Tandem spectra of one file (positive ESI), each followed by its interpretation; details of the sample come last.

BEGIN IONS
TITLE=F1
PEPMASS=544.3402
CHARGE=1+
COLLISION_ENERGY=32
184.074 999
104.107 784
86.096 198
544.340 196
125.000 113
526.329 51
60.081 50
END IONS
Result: Level 3: LPC 20:4 | C28H50NO7P | [M+H]+. RT = 15.4 min.
Peaks: 60.081 C3H10N+ | 86.096 C5H12N+ | 104.107 C5H14NO+ | 125.000 C2H6O4P+ | 184.074 C5H15NO4P+ | 526.329 C28H49NO6P+ loss of H2O | 544.340 C28H51NO7P+ (precursor)

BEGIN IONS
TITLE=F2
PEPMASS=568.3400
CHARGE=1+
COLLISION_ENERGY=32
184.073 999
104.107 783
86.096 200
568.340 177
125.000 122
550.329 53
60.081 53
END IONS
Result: Level 3: LPC 22:6 | C30H50NO7P | [M+H]+. RT = 15.4 min.
Peaks: 60.081 C3H10N+ | 86.096 C5H12N+ | 104.107 C5H14NO+ | 125.000 C2H6O4P+ | 184.073 C5H15NO4P+ | 550.329 C30H49NO6P+ loss of H2O | 568.340 C30H51NO7P+ (precursor)

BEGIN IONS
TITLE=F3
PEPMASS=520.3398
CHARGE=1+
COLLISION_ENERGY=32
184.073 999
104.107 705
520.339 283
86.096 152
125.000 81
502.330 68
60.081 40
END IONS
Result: Level 3: LPC 18:2 | C26H50NO7P | [M+H]+. RT = 15.5 min.
Peaks: 60.081 C3H10N+ | 86.096 C5H12N+ | 104.107 C5H14NO+ | 125.000 C2H6O4P+ | 184.073 C5H15NO4P+ | 502.330 C26H49NO6P+ loss of H2O | 520.339 C26H51NO7P+ (precursor)

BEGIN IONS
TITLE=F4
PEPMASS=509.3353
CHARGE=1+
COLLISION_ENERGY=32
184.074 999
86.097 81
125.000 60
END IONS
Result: Composition C24H50N2O7P+; not identified further. (p = 0.95). RT = 15.3 min.
Peaks: 86.097 C5H12N+ | 125.000 C2H6O4P+ | 184.074 C5H15NO4P+
Ranked candidates for C24H49N2O7P [M+H]+: CCCCCCCCCCCCCCCC(=O)NC(COP(=O)([O-])OCC[N+](C)(C)C)C(=O)O, p=0.14 | not listed, p=0.86

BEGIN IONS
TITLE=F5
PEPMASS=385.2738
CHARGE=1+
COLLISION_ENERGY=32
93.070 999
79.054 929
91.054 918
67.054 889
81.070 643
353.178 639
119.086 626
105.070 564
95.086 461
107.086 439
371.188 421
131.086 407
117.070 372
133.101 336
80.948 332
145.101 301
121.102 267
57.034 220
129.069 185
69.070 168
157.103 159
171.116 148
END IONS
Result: Composition C25H37O3+; not identified further. (p = 0.99). RT = 15.4 min.
Peaks: 57.034 C3H5O+ | 67.054 C5H7+ | 69.070 C5H9+ | 79.054 C6H7+ | 81.070 C6H9+ | 91.054 C7H7+ | 93.070 C7H9+ | 95.086 C7H11+ | 105.070 C8H9+ | 107.086 C8H11+ | 117.070 C9H9+ | 119.086 C9H11+ | 121.102 C9H13+ | 129.069 C10H9+ | 131.086 C10H11+ | 133.101 C10H13+ | 145.101 C11H13+ | 171.116 C13H15+

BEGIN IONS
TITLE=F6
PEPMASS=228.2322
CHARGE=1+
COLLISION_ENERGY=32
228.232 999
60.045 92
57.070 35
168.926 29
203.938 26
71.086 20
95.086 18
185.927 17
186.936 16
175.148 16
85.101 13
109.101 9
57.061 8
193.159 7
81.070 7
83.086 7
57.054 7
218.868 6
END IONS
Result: Likely formula C14H29NO ([M+H]+, ion C14H30NO+). (p = 0.98). RT = 15.4 min.
Peaks: 57.070 C4H9+ | 60.045 C2H6NO+ | 71.086 C5H11+ | 81.070 C6H9+ | 83.086 C6H11+ | 85.101 C6H13+ | 95.086 C7H11+ | 109.101 C8H13+ | 228.232 C14H30NO+ (precursor)
Ranked candidates for C14H29NO [M+H]+: N-dodecylacetamide, CCCCCCCCCCCCNC(C)=O, p=0.33 | not listed, p=0.67

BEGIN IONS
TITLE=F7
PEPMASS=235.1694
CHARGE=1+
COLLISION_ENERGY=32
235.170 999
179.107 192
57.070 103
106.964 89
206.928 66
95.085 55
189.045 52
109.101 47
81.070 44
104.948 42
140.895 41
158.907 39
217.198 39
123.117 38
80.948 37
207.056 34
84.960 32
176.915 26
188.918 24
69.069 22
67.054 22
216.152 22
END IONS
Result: Composition C15H23O2+; not identified further. (p = 0.99). RT = 15.4 min.
Peaks: 57.070 C4H9+ | 67.054 C5H7+ | 69.069 C5H9+ | 81.070 C6H9+ | 95.085 C7H11+ | 109.101 C8H13+ | 123.117 C9H15+ | 179.107 C11H15O2+ loss of C4H8 | 216.152 C15H20O+• | 235.170 C15H23O2+ (precursor)
Ranked candidates for C15H22O2 [M+H]+: 3,5-Ditert-butyl-4-hydroxybenzaldehyde, CC(C)(C)c1cc(C=O)cc(C(C)(C)C)c1O, p=0.09 | 3,5-Di-tert-butylsalicylaldehyde, CC(C)(C)c1cc(C=O)c(O)c(C(C)(C)C)c1, p=0.06 | not listed, p=0.85

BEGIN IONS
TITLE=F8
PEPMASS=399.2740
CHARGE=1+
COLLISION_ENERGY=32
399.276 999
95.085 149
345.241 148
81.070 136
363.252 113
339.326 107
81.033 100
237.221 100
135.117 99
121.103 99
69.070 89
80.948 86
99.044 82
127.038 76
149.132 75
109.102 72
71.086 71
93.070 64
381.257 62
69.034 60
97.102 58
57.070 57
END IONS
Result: Composition C22H39O6+; not identified further. (p = 0.99). RT = 15.4 min.
Peaks: 57.070 C4H9+ | 69.034 C4H5O+ | 69.070 C5H9+ | 71.086 C5H11+ | 81.033 C5H5O+ | 81.070 C6H9+ | 93.070 C7H9+ | 95.085 C7H11+ | 97.102 C7H13+ | 99.044 C5H7O2+ | 127.038 C6H7O3+ | 135.117 C10H15+ | 237.221 C16H29O+ | 345.241 C22H33O3+ loss of 3 H2O | 363.252 C22H35O4+ loss of 2 H2O | 399.276 C22H39O6+ (precursor)

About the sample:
Organism: Homo sapiens
Mass spectrometer: Thermo Q Exactive HF-X Orbitrap
Preparation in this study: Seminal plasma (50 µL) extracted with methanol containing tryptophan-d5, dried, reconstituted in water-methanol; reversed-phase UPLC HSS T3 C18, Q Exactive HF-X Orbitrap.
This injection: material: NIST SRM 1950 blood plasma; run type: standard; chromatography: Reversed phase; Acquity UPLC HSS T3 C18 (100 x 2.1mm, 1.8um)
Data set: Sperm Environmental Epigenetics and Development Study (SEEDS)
